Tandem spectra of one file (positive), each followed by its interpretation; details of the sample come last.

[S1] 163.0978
intense [over 30%] at m/z 54.035 [C3H4N+ loss of C5H7N3] 81.045 [C4H5N2+ loss of C4H6N2] 122.071 [C6H8N3+ loss of C2H3N] 136.087 [C7H10N3+ loss of HCN] 163.098 [C8H11N4+ (precursor)].
moderate [5 to 30%] at m/z 82.053 95.061 [C5H7N2+ loss of C3H4N2] 123.079 140.082.
faint [up to 5%] at m/z 133.076 148.099.
Assignment: Ion formula C8H11N4+; adduct and structure open. Estimated probability 1.00. Elutes at 12.8 min.

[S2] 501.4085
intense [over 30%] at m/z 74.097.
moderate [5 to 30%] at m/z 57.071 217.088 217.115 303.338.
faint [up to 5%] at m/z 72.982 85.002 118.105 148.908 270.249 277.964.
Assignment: Unknown. Elutes at 12.9 min.

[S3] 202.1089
intense [over 30%] at m/z 161.082 [C8H9N4+ loss of C2H3N].
moderate [5 to 30%] at m/z 73.029 79.030 [C4H3N2+ loss of C6H9N3] 93.045 [C5H5N2+ loss of C5H7N3] 120.056 [C6H6N3+ loss of C4H6N2] 130.086 179.093 202.108 [C10H12N5+ (precursor)].
faint [up to 5%] at m/z 121.064 134.071.
Assignment: Ion formula C10H12N5+; adduct and structure open. Estimated probability 0.99. Elutes at 13.0 min.

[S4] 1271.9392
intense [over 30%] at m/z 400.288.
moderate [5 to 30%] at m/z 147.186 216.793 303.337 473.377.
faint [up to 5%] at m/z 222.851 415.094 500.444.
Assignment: Unassigned. Elutes at 12.8 min.

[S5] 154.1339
intense [over 30%] at m/z 57.045 [C2H5N2+ loss of C6H11N] 98.072 [C4H8N3+ loss of C4H8].
moderate [5 to 30%] at m/z 57.071 [C4H9+ loss of C4H7N3] 81.045 [C4H5N2+ loss of C4H11N] 154.132.
Assignment: C8H16N3+; most likely C8H15N3 as [M+H]+. No structure assigned. Estimated probability 0.95. Elutes at 12.9 min.

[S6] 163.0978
intense [over 30%] at m/z 54.035 [C3H4N+ loss of C5H7N3] 81.045 [C4H5N2+ loss of C4H6N2] 122.072 [C6H8N3+ loss of C2H3N] 136.087 [C7H10N3+ loss of HCN] 163.099 [C8H11N4+ (precursor)].
moderate [5 to 30%] at m/z 82.053 95.061 [C5H7N2+ loss of C3H4N2] 123.079 140.082.
faint [up to 5%] at m/z 133.076 147.092 148.100.
Assignment: Ion formula C8H11N4+; adduct and structure open. Estimated probability 1.00. Elutes at 12.9 min.

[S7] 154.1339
intense [over 30%] at m/z 57.045 [C2H5N2+ loss of C6H11N] 98.072 [C4H8N3+ loss of C4H8].
moderate [5 to 30%] at m/z 57.071 [C4H9+ loss of C4H7N3] 81.045 [C4H5N2+ loss of C4H11N] 154.132.
Assignment: C8H16N3+; most likely C8H15N3 as [M+H]+. No structure assigned. Estimated probability 0.95. Elutes at 13.1 min.

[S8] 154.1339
intense [over 30%] at m/z 57.045 [C2H5N2+ loss of C6H11N] 98.072 [C4H8N3+ loss of C4H8].
moderate [5 to 30%] at m/z 57.071 [C4H9+ loss of C4H7N3] 81.045 [C4H5N2+ loss of C4H11N] 154.132.
Assignment: C8H16N3+; most likely C8H15N3 as [M+H]+. No structure assigned. Estimated probability 0.95. Elutes at 13.0 min.

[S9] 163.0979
intense [over 30%] at m/z 54.035 [C3H4N+ loss of C5H7N3] 81.045 [C4H5N2+ loss of C4H6N2] 122.071 [C6H8N3+ loss of C2H3N] 136.087 [C7H10N3+ loss of HCN] 163.098 [C8H11N4+ (precursor)].
moderate [5 to 30%] at m/z 82.053 95.061 [C5H7N2+ loss of C3H4N2] 123.079 140.082.
Assignment: Ion formula C8H11N4+; adduct and structure open. Estimated probability 1.00. Elutes at 13.1 min.

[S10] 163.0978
intense [over 30%] at m/z 54.035 [C3H4N+ loss of C5H7N3] 81.045 [C4H5N2+ loss of C4H6N2] 122.072 [C6H8N3+ loss of C2H3N] 136.087 [C7H10N3+ loss of HCN] 163.098 [C8H11N4+ (precursor)].
moderate [5 to 30%] at m/z 82.053 95.061 [C5H7N2+ loss of C3H4N2] 123.079 140.082.
faint [up to 5%] at m/z 133.076 147.092.
Assignment: Ion formula C8H11N4+; adduct and structure open. Estimated probability 1.00. Elutes at 13.0 min.

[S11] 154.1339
intense [over 30%] at m/z 57.045 [C2H5N2+ loss of C6H11N] 98.072 [C4H8N3+ loss of C4H8].
moderate [5 to 30%] at m/z 57.071 [C4H9+ loss of C4H7N3] 81.045 [C4H5N2+ loss of C4H11N] 154.133 [C8H16N3+ (precursor)].
Assignment: C8H16N3+; most likely C8H15N3 as [M+H]+. No structure assigned. Estimated probability 0.95. Elutes at 12.8 min.

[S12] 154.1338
intense [over 30%] at m/z 57.045 [C2H5N2+ loss of C6H11N] 98.072 [C4H8N3+ loss of C4H8].
moderate [5 to 30%] at m/z 57.071 [C4H9+ loss of C4H7N3] 81.045 [C4H5N2+ loss of C4H11N] 154.132.
Assignment: C8H16N3+; most likely C8H15N3 as [M+H]+. No structure assigned. Estimated probability 0.95. Elutes at 12.8 min.

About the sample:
MS platform: Q Exactive HF
Preparation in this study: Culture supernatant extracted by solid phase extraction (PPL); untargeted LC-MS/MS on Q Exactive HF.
Extract: solid phase extraction (PPL)
Material: culture supernatant
Project: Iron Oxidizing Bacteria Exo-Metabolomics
